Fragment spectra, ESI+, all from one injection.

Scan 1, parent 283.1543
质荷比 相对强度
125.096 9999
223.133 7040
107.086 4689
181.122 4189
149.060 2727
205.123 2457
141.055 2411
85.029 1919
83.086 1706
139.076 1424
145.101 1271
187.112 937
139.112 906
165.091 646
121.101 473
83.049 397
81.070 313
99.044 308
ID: Ion formula C15H23O5+; adduct and structure open. (p = 1.00). Retention 8.1 min.
Peaks: 83.086 C6H11+; 85.029 C4H5O2+; 107.086 C8H11+; 121.101 C9H13+; 125.096 C8H13O+; 139.076 C8H11O2+; 139.112 C9H15O+; 141.055 C7H9O3+; 145.101 C11H13+; 149.060 C9H9O2+; 165.091 C10H13O2+; 181.122 C11H17O2+; 187.112 C13H15O+; 205.123 C13H17O2+; 223.133 C13H19O3+

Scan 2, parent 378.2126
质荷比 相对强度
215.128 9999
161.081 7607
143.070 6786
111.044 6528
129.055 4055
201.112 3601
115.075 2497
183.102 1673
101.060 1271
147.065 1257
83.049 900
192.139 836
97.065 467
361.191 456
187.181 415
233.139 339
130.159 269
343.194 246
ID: C17H32NO8+; most likely C17H28O8 as [M+NH4]+. No structure assigned. (p = 1.00). Retention 8.1 min.
Structure candidates for C17H28O8 [M+NH4]+, most likely first: COC(=O)CCCCC(=O)OCCCCOC(=O)CCCCC(=O)O (in silico), p=0.07; O=C(O)CCCCCC(=O)OCCCCOC(=O)CCCCC(=O)O (in silico), p=0.04; none of these, p=0.89
Peaks: 83.049 C5H7O+; 97.065 C6H9O+; 101.060 C5H9O2+; 111.044 C6H7O2+; 115.075 C6H11O2+; 129.055 C6H9O3+; 143.070 C7H11O3+; 147.065 C6H11O4+; 161.081 C7H13O4+; 183.102 C10H15O3+; 192.139 C12H18NO+; 201.112 C10H17O4+; 215.128 C11H19O4+

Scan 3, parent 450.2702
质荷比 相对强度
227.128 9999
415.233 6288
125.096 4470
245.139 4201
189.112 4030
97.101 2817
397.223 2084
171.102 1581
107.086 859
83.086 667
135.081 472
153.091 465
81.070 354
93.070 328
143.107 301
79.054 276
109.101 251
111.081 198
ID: Ion formula probably C21H40NO9+. Retention 8.1 min.
Peaks: 83.086 C6H11+; 97.101 C7H13+; 107.086 C8H11+; 125.096 C8H13O+; 135.081 C9H11O+; 153.091 C9H13O2+; 171.102 C9H15O3+; 189.112 C9H17O4+; 227.128 C12H19O4+; 245.139 C12H21O5+; 397.223 C21H33O7+; 415.233 C21H35O8+

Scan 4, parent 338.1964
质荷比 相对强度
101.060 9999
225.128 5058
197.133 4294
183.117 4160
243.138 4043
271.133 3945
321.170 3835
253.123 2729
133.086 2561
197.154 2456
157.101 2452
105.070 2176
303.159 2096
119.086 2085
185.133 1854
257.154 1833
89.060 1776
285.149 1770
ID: C18H28NO5+; most likely C18H24O5 as [M+NH4]+. No structure assigned. (p = 0.97). Retention 8.1 min.
Peaks: 101.060 C5H9O2+; 105.070 C8H9+; 119.086 C9H11+; 157.101 C12H13+; 183.117 C14H15+; 185.133 C14H17+; 197.133 C15H17+; 197.154 C12H21O2+; 225.128 C16H17O+; 243.138 C16H19O2+; 253.123 C17H17O2+; 257.154 C17H21O2+; 271.133 C17H19O3+; 285.149 C18H21O3+; 303.159 C18H23O4+; 321.170 C18H25O5+

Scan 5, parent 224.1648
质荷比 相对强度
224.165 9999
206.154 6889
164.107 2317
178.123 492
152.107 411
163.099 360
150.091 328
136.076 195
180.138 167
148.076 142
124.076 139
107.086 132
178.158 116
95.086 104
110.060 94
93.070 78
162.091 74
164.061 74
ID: C13H22NO2+; most likely C13H21NO2 as [M+H]+. No structure assigned. (p = 0.86). Retention 8.1 min.
Peaks: 150.091 C9H12NO+; 152.107 C9H14NO+; 164.107 C10H14NO+; 178.123 C11H16NO+; 206.154 C13H20NO+; 224.165 C13H22NO2+ (precursor)

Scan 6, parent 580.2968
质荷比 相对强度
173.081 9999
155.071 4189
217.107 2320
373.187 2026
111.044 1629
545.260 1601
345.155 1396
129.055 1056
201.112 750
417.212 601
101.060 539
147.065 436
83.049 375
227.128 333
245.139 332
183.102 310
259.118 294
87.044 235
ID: C26H46NO13+; most likely C26H42O13 as [M+NH4]+. No structure assigned. (p = 0.97). Retention 8.2 min.
Peaks: 101.060 C5H9O2+; 111.044 C6H7O2+; 129.055 C6H9O3+; 147.065 C6H11O4+; 155.071 C8H11O3+; 173.081 C8H13O4+; 201.112 C10H17O4+; 217.107 C10H17O5+; 345.155 C16H25O8+; 373.187 C18H29O8+; 417.212 C20H33O9+; 545.260 C26H41O12+

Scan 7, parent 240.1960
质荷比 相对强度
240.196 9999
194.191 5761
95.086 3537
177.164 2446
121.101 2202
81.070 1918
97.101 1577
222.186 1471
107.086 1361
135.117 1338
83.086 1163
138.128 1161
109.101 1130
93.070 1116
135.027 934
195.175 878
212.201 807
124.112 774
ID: Ion formula C14H26NO2+; adduct and structure open. (p = 1.00). Retention 8.2 min.
Structure candidates, most likely first: 14-amino-14-oxotetradecanoic acid, NC(=O)CCCCCCCCCCCCC(=O)O as [M+H-H2O]+ (in silico), p=0.11; azacyclopentadecane-2,15-dione, O=C1CCCCCCCCCCCCC(=O)N1 as [M+H]+, p=0.09; 13-cyanotridecanoic acid, N#CCCCCCCCCCCCCC(=O)O as [M+H]+, p=0.05; none of these, p=0.75
Peaks: 81.070 C6H9+; 83.086 C6H11+; 93.070 C7H9+; 95.086 C7H11+; 97.101 C7H13+; 107.086 C8H11+; 109.101 C8H13+; 121.101 C9H13+; 124.112 C8H14N+; 135.117 C10H15+; 138.128 C9H16N+; 177.164 C13H21+; 194.191 C13H24N+; 195.175 C13H23O+; 212.201 C13H26NO+; 222.186 C14H24NO+; 240.196 C14H26NO2+ (precursor)

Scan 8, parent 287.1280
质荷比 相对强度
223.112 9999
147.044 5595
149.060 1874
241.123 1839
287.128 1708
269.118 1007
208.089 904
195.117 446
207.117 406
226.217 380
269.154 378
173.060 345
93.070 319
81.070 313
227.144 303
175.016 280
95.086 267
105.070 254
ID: Ion formula C17H19O4+; adduct and structure open. (p = 1.00). Retention 8.2 min.
Peaks: 147.044 C9H7O2+; 149.060 C9H9O2+; 195.117 C15H15+; 207.117 C16H15+; 223.112 C16H15O+; 241.123 C16H17O2+; 269.118 C17H17O3+; 287.128 C17H19O4+ (precursor)

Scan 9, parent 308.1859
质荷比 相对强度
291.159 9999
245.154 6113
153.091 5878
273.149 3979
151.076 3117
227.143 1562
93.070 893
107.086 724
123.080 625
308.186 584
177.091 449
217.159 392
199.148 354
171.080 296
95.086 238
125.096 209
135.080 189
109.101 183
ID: C17H26NO4+; most likely C17H22O4 as [M+NH4]+. No structure assigned. (p = 0.99). Retention 8.2 min.
Peaks: 93.070 C7H9+; 107.086 C8H11+; 123.080 C8H11O+; 151.076 C9H11O2+; 153.091 C9H13O2+; 177.091 C11H13O2+; 227.143 C16H19O+; 245.154 C16H21O2+; 273.149 C17H21O3+; 291.159 C17H23O4+; 308.186 C17H26NO4+ (precursor)

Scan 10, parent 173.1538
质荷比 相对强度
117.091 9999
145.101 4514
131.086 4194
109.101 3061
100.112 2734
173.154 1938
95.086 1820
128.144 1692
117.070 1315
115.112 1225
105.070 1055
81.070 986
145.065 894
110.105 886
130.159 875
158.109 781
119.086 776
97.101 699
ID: C10H21O2+; most likely C10H20O2 as [M+H]+. No structure assigned. (p = 0.95). Retention 8.2 min.
Peaks: 81.070 C6H9+; 95.086 C7H11+; 97.101 C7H13+; 109.101 C8H13+; 115.112 C7H15O+; 117.091 C6H13O2+; 173.154 C10H21O2+ (precursor)

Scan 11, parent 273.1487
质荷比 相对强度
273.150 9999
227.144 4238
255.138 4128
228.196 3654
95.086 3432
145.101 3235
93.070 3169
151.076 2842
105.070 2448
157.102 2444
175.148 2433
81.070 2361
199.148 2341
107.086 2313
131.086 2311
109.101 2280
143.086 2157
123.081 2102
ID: Ion formula C17H21O3+; adduct and structure open. (p = 0.99). Retention 8.3 min.
Peaks: 81.070 C6H9+; 93.070 C7H9+; 95.086 C7H11+; 105.070 C8H9+; 107.086 C8H11+; 109.101 C8H13+; 123.081 C8H11O+; 131.086 C10H11+; 143.086 C11H11+; 145.101 C11H13+; 151.076 C9H11O2+; 157.102 C12H13+; 175.148 C13H19+; 199.148 C15H19+; 227.144 C16H19O+; 255.138 C17H19O2+; 273.150 C17H21O3+ (precursor)

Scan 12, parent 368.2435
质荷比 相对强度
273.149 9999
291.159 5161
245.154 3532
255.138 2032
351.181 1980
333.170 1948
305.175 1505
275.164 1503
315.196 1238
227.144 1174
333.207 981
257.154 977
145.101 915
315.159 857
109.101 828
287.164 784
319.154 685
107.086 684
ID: C20H34NO5+; most likely C20H30O5 as [M+NH4]+. No structure assigned. (p = 0.95). Retention 8.3 min.
Peaks: 107.086 C8H11+; 109.101 C8H13+; 145.101 C11H13+; 255.138 C17H19O2+; 257.154 C17H21O2+; 273.149 C17H21O3+; 275.164 C17H23O3+; 287.164 C18H23O3+; 291.159 C17H23O4+; 305.175 C18H25O4+; 315.196 C20H27O3+; 333.207 C20H29O4+

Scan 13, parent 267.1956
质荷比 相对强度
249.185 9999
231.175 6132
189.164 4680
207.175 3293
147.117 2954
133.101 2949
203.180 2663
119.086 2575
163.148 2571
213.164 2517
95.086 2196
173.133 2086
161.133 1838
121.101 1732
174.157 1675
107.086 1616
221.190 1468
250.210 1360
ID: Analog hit: 12,15-dihydroxy-7-methyl-8-oxabicyclo[11.3.0]hexadeca-2,10-dien-9-one | CC1CCCC=CC2CC(O)CC2C(O)C=CC(=O)O1 | [M+H-H2O]+ | delta +4.0313 | +H4. Ion formula C16H27O3+. The link is tentative. Retention 8.3 min.
Peaks: 95.086 C7H11+; 107.086 C8H11+; 119.086 C9H11+; 121.101 C9H13+; 133.101 C10H13+; 147.117 C11H15+; 161.133 C12H17+; 163.148 C12H19+; 173.133 C13H17+; 189.164 C14H21+; 203.180 C15H23+; 207.175 C14H23O+; 213.164 C16H21+; 221.190 C15H25O+; 231.175 C16H23O+; 249.185 C16H25O2+

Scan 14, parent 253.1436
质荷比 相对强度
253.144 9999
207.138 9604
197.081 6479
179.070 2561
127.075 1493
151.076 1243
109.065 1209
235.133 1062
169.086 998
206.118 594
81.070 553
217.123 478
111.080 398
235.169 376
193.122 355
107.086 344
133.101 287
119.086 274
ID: C14H21O4+; most likely C14H20O4 as [M+H]+. No structure assigned. (p = 0.91). Retention 8.3 min.
Peaks: 81.070 C6H9+; 109.065 C7H9O+; 111.080 C7H11O+; 127.075 C7H11O2+; 151.076 C9H11O2+; 169.086 C9H13O3+; 179.070 C10H11O3+; 197.081 C10H13O4+; 207.138 C13H19O2+; 217.123 C14H17O2+; 235.133 C14H19O3+; 253.144 C14H21O4+ (precursor)

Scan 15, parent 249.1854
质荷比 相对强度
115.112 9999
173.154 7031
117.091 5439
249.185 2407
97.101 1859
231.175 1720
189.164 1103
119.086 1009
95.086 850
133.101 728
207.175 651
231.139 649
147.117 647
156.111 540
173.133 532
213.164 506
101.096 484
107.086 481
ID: Ion formula C16H25O2+; adduct and structure open. (p = 0.98). Retention 8.3 min.
Peaks: 95.086 C7H11+; 97.101 C7H13+; 101.096 C6H13O+; 107.086 C8H11+; 115.112 C7H15O+; 117.091 C6H13O2+; 119.086 C9H11+; 133.101 C10H13+; 147.117 C11H15+; 173.133 C13H17+; 173.154 C10H21O2+; 189.164 C14H21+; 207.175 C14H23O+; 213.164 C16H21+; 231.175 C16H23O+; 249.185 C16H25O2+ (precursor)

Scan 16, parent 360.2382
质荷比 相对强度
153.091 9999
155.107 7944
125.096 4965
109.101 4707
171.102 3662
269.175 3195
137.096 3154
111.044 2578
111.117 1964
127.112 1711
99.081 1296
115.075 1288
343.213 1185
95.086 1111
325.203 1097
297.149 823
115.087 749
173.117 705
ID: C18H34NO6+; most likely C18H30O6 as [M+NH4]+. No structure assigned. (p = 0.99). Retention 8.3 min.
Peaks: 95.086 C7H11+; 99.081 C6H11O+; 109.101 C8H13+; 111.044 C6H7O2+; 111.117 C8H15+; 115.075 C6H11O2+; 125.096 C8H13O+; 127.112 C8H15O+; 137.096 C9H13O+; 153.091 C9H13O2+; 155.107 C9H15O2+; 171.102 C9H15O3+; 173.117 C9H17O3+; 269.175 C15H25O4+

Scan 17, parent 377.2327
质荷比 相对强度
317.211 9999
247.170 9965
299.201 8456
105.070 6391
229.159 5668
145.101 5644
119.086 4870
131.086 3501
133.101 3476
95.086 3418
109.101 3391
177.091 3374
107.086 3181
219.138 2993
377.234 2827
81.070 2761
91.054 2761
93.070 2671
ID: C22H33O5+; most likely C22H32O5 as [M+H]+. No structure assigned. (p = 0.75). Retention 8.3 min.
Peaks: 81.070 C6H9+; 91.054 C7H7+; 93.070 C7H9+; 95.086 C7H11+; 105.070 C8H9+; 107.086 C8H11+; 109.101 C8H13+; 119.086 C9H11+; 131.086 C10H11+; 133.101 C10H13+; 145.101 C11H13+; 177.091 C11H13O2+; 219.138 C14H19O2+; 229.159 C16H21O+; 247.170 C16H23O2+; 299.201 C20H27O2+; 317.211 C20H29O3+; 377.234 C22H33O5+ (precursor)

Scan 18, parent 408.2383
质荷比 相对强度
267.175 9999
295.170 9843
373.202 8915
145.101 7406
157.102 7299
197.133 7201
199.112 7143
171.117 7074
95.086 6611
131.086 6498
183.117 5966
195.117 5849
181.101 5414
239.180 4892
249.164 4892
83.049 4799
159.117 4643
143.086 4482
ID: C22H34NO6+; most likely C22H30O6 as [M+NH4]+. No structure assigned. (p = 1.00). Retention 8.4 min.
Peaks: 83.049 C5H7O+; 95.086 C7H11+; 131.086 C10H11+; 143.086 C11H11+; 145.101 C11H13+; 157.102 C12H13+; 159.117 C12H15+; 171.117 C13H15+; 181.101 C14H13+; 183.117 C14H15+; 195.117 C15H15+; 197.133 C15H17+; 199.112 C14H15O+; 239.180 C18H23+; 249.164 C19H21+; 267.175 C19H23O+; 295.170 C20H23O2+; 373.202 C22H29O5+

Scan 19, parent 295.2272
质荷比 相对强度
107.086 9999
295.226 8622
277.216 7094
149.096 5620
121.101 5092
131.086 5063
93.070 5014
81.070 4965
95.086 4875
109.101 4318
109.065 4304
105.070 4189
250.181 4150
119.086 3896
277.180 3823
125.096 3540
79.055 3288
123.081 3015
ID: Ion formula C18H31O3+; adduct and structure open. (p = 1.00). Retention 8.4 min.
Peaks: 79.055 C6H7+; 81.070 C6H9+; 93.070 C7H9+; 95.086 C7H11+; 105.070 C8H9+; 107.086 C8H11+; 109.065 C7H9O+; 109.101 C8H13+; 119.086 C9H11+; 121.101 C9H13+; 123.081 C8H11O+; 125.096 C8H13O+; 131.086 C10H11+; 149.096 C10H13O+; 277.216 C18H29O2+; 295.226 C18H31O3+ (precursor)

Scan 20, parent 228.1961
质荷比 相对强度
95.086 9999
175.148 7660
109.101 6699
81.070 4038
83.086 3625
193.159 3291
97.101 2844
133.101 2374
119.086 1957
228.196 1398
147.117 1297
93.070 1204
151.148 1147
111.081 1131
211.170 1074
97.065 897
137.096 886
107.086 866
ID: Ion formula C13H26NO2+; adduct and structure open. (p = 1.00). Retention 8.4 min.
Peaks: 81.070 C6H9+; 83.086 C6H11+; 93.070 C7H9+; 95.086 C7H11+; 97.065 C6H9O+; 97.101 C7H13+; 107.086 C8H11+; 109.101 C8H13+; 111.081 C7H11O+; 119.086 C9H11+; 133.101 C10H13+; 147.117 C11H15+; 151.148 C11H19+; 175.148 C13H19+; 193.159 C13H21O+; 211.170 C13H23O2+; 228.196 C13H26NO2+ (precursor)

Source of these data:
Source given for the study: environmental samples
Acquired on: Q Exactive
Study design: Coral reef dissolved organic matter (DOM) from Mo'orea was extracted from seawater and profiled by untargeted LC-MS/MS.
Material: seawater DOM (PPL extract)
Method: Q Exactive LC-MS/MS, PPL extract
Setting: coral reef, Mo'orea
Project: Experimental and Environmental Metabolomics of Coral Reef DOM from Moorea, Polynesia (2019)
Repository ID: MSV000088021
